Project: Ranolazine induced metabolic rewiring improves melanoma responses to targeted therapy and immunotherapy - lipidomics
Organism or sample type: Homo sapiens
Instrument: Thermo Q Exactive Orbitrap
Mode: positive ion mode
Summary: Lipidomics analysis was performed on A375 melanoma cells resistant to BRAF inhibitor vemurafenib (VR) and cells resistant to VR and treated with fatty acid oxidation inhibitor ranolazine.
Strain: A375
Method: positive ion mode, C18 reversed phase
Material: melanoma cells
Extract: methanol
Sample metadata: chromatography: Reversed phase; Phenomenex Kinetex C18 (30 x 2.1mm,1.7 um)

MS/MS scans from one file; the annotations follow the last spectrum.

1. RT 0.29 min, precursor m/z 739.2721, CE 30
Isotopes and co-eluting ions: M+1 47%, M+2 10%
104.9928 2
186.9958 4
246.9510 2
268.9987 3
381.1311 100 C29H17O+
2. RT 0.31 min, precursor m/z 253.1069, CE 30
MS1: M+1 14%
55.0552 5 C4H7+
57.0345 18 C3H5O+
61.0294 17 C2H5O2+
69.0344 100 C4H5O+
71.0500 5 C4H7O+
73.0293 4
79.0550 10 C6H7+
81.0343 6 C5H5O+
83.0499 22 C5H7O+
85.0291 23 C4H5O2+
87.0448 4 C4H7O2+
91.0397 14 C3H7O3+
91.0549 14 C7H7+
99.0446 5 C5H7O2+
103.0395 3
107.0497 31 C7H7O+
111.0446 18 C6H7O2+
112.8961 2
129.0549 13 C6H9O3+
147.0654 23 C6H11O4+
3. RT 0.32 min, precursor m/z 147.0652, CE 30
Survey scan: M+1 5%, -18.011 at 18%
55.0552 3
57.0345 3
61.0294 4 C2H5O2+ (loss of C4H6O2)
69.0344 100 C4H5O+ (loss of C2H6O3)
71.0500 5 C4H7O+ (loss of C2H4O3)
81.0342 2
83.0499 9 C5H7O+ (loss of CH2O2 + H2O)
84.0451 3
85.0291 19 C4H5O2+ (loss of C2H6O2)
87.0450 2
111.0444 3
129.0546 2
130.0506 3
147.0653 9 C6H11O4+ precursor
4. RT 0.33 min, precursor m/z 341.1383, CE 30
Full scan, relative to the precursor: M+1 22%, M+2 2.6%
69.0344 7 C4H5O+
81.0344 2
91.0549 100 C7H7+
105.0340 6 C7H5O+
143.0857 3
164.9301 5
5. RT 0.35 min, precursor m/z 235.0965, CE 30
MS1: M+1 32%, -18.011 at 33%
57.0345 15 C3H5O+
57.0709 12 C4H9+
67.0550 12 C5H7+
69.0343 52 C4H5O+
71.0499 20 C4H7O+
73.0287 9 C3H5O2+
83.0499 68 C5H7O+
85.0291 33 C4H5O2+
85.0655 16 C5H9O+
91.0548 61 C7H7+
92.1034 39
95.0498 28 C6H7O+
105.0340 100 C7H5O+
107.0498 25 C7H7O+
111.0447 27 C6H7O2+
113.0600 60 C6H9O2+
118.1230 93
132.1383 12
136.9811 10
145.0648 12 C10H9O+ (loss of C3H6O3)
171.0808 11 C12H11O+ (loss of CH2O2 + H2O)
191.2151 12
235.0969 30 C13H15O4+ precursor
6. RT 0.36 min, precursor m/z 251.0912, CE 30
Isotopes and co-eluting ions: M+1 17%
53.0396 3
55.0552 9 C4H7+
57.0345 19 C3H5O+
57.0368 3
61.0293 8 C2H5O2+
67.0550 3
69.0344 70 C4H5O+
71.0499 8 C4H7O+
73.0292 5 C3H5O2+
81.0343 33 C5H5O+
83.0499 63 C5H7O+
85.0291 18 C4H5O2+
92.1019 3
99.0446 15 C5H7O2+
105.0340 60 C7H5O+
111.0446 31 C6H7O2+
123.0443 7 C7H7O2+
129.0549 100 C6H9O3+
168.9642 4
251.0915 22 C13H15O5+ precursor
7. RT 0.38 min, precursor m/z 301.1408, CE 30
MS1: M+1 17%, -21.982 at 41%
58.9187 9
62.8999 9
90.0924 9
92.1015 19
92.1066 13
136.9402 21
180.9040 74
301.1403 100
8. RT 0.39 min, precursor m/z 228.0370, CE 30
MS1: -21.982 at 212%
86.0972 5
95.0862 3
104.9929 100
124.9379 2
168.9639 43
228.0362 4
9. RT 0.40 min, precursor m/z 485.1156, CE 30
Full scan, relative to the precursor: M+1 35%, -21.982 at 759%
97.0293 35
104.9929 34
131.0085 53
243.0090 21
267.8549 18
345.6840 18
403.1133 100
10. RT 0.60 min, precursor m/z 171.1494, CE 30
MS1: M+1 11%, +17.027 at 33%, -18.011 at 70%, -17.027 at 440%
55.9336 4
72.0453 33 C3H6NO+ (loss of C6H13N)
83.0865 6 C6H11+ (loss of C3H8N2O)
85.0182 4
86.9146 5
89.0715 58 C3H9N2O+ (loss of C6H10)
93.0704 6 C7H9+ (loss of C2H10N2O)
100.0765 7 C5H10NO+ (loss of C4H9N)
107.0859 5 C8H11+ (loss of CH8N2O)
111.0810 7 C7H11O+ (loss of C2H8N2)
125.0967 7 C8H13O+ (loss of CH6N2)
148.0572 5
153.0900 5
171.1496 100 C9H19N2O+ precursor
11. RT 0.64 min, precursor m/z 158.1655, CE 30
58.0661 19 C3H8N+
70.0659 76 C4H8N+ (loss of C4H12N2)
72.0817 78 C4H10N+ (loss of C4H10N2)
84.0817 90 C5H10N+ (loss of C3H10N2)
89.1081 100 C4H13N2+ (loss of C4H7N)
92.0999 13
92.1052 19
98.0970 20 C6H12N+ (loss of C2H8N2)
98.9758 56
100.0761 18
112.1128 13 C7H14N+ (loss of CH6N2)
115.1237 19 C6H15N2+ (loss of C2H5N)
116.9726 15
116.9863 26
130.8797 11
158.1655 12 C8H20N3+ precursor
12. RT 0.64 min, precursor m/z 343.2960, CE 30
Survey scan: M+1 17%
63.0892 12
92.1029 36
240.2326 100 C15H30NO+
297.9518 16
13. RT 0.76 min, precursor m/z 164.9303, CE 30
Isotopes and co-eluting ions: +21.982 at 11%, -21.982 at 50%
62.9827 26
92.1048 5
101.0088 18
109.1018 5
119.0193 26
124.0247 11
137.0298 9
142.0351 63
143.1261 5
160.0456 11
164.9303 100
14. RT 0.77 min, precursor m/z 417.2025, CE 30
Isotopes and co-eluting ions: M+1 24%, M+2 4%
56.0854 3
59.0613 100 C2H7N2+
83.9738 3
116.9353 3
140.1375 3
184.8181 3
298.3413 3
15. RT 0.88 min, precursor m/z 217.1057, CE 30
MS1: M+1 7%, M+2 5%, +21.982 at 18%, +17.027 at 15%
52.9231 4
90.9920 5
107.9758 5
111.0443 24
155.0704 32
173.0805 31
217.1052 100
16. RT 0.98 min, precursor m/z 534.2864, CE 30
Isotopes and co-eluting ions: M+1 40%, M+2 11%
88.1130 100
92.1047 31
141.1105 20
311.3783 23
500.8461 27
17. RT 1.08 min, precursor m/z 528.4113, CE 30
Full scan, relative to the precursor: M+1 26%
71.0864 26 C5H11+
79.0117 20
85.1019 27 C6H13+
89.0603 100 C4H9O2+
92.1020 49
97.0707 21
133.0058 24
133.0865 38 C6H13O3+
507.7419 27
18. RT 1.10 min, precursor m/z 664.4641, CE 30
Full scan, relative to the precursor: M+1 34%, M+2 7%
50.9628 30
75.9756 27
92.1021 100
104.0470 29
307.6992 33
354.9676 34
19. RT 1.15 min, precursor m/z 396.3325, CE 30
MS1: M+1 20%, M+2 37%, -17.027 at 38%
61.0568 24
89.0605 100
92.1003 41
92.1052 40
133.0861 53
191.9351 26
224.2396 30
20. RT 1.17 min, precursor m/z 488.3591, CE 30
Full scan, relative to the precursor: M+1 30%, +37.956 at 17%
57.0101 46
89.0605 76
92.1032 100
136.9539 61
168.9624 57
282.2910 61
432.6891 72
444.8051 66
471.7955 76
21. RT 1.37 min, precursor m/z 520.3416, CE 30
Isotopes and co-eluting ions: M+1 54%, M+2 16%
92.1041 80
104.1078 47 C5H14NO+
112.8564 26
148.9926 33
184.0740 100 C5H15NO4P+
192.8098 29
369.1903 31
423.9525 40
22. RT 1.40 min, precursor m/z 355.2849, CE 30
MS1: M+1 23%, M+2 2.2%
55.0552 16 C4H7+
57.0345 14 C3H5O+
57.0708 48 C4H9+
67.0551 28 C5H7+
69.0708 50 C5H9+
71.0864 91 C5H11+
81.0707 82 C6H9+
83.0863 56 C6H11+
85.1019 25 C6H13+
95.0861 100 C7H11+
97.1018 51 C7H13+
99.0810 16 C6H11O+
103.0757 11 C5H11O2+
107.0860 14 C8H11+
109.1015 49 C8H13+
111.1173 22 C8H15+
121.1018 13 C9H13+
123.1171 38 C9H15+
133.1014 14 C10H13+
135.1166 15
137.1327 29 C10H17+
141.1275 22 C9H17O+
155.1432 71 C10H19O+
245.2264 18
253.2521 21
263.2364 12
299.2575 15
355.2842 50 C21H39O4+ precursor

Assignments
1 (739.2721): Ion C40H44NaO12+, likely [2M+Na]+ of C20H22O6; structure open. Another ion of the same compound would help confirm this.
2 (253.1069): Ion C13H17O5+, likely [M+H]+ of C13H16O5; structure open.
Possible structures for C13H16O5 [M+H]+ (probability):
- OC1COC2COC(c3ccccc3)OC2C1O (0.34)
- OCC(O)C1OC(c2ccccc2)OC2COC21 (0.05)
- something else (0.61)
3 (147.0652): Composition C6H11O4+; not identified further.
4 (341.1383): Composition C20H21O5+; not identified further.
Possible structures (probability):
- c1ccc(C2OCC3OCC4OC(c5ccccc5)OC4C3O2)cc1 as [M+H]+ (0.13)
- c1ccc(C2OCC3OC4COC(c5ccccc5)OC4C3O2)cc1 as [M+H]+ (0.11)
- OCC1OC(c2ccccc2)OC2C(CO)OC(c3ccccc3)OC12 as [M+H-H2O]+ (0.07)
- c1ccc(C2OC3COC(c4ccccc4)OC3C(C3CO3)O2)cc1 as [M+H]+ (0.06)
- O=C(OC1COC2C(OCc3ccccc3)COC12)c1ccccc1 as [M+H]+ (0.05)
- something else (0.58)
5 (235.0965): Composition C13H15O4+; not identified further.
Possible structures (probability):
- 10-phenyl-3,6,9,11-tetraoxatricyclo[5.4.0.02,4]undecane, c1ccc(C2OCC3OCC4OC4C3O2)cc1 as [M+H]+ (0.12)
- 2-phenyl-4,4a,8,8a-tetrahydropyrano[3,2-d][1,3]dioxin-8-ol, OC1C=COC2COC(c3ccccc3)OC12 as [M+H]+ (0.07)
- OC1COC=CC2OC(c3ccccc3)OC12 as [M+H]+ (0.06)
- 2-phenyl-4,4a,8,8a-tetrahydropyrano[3,2-d][1,3]dioxin-7-one, O=C1COC2COC(c3ccccc3)OC2C1 as [M+H]+ (0.04)
- OC1CC(O)C2OC(c3ccccc3)OCC2O1 as [M+H-H2O]+ (in silico) (0.04)
- something else (0.67)
6 (251.0912): Composition C13H15O5+; not identified further.
7 (301.1408): No annotation.
8 (228.0370): Unassigned.
9 (485.1156): Not annotated.
10 (171.1494): Composition C9H19N2O+; not identified further.
11 (158.1655): Ion C8H20N3+, likely [M+H]+ of C8H19N3; structure open.
Possible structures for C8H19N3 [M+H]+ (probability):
- N'-[3-(aziridin-1-yl)propyl]propane-1,3-diamine, NCCCNCCCN1CC1 (0.20)
- NCC=CCNCCCCN (in silico) (0.12)
- something else (0.68)
12 (343.2960): Composition C19H39N2O3+; not identified further.
13 (164.9303): No confident match or formula.
14 (417.2025): Composition C22H29N2O6+; not identified further. Another ion of the same compound would help confirm this.
15 (217.1057): No annotation.
16 (534.2864): No annotation.
17 (528.4113): Ion C26H58NO9+, likely [M+NH4]+ of C26H54O9; structure open.
Possible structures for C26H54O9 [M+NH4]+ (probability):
- CCCCCCCCCCOCCOCCOCCOCCOCCOCCOCCOCCO (0.51)
- something else (0.49)
18 (664.4641): Unknown.
19 (396.3325): Not annotated.
20 (488.3591): Unassigned.
21 (520.3416): lysophosphatidylcholine; LPC 18:2; C26H50NO7P; [M+H]+. The chain is known only by its carbons and double bonds.
22 (355.2849): Composition C21H39O4+; not identified further.
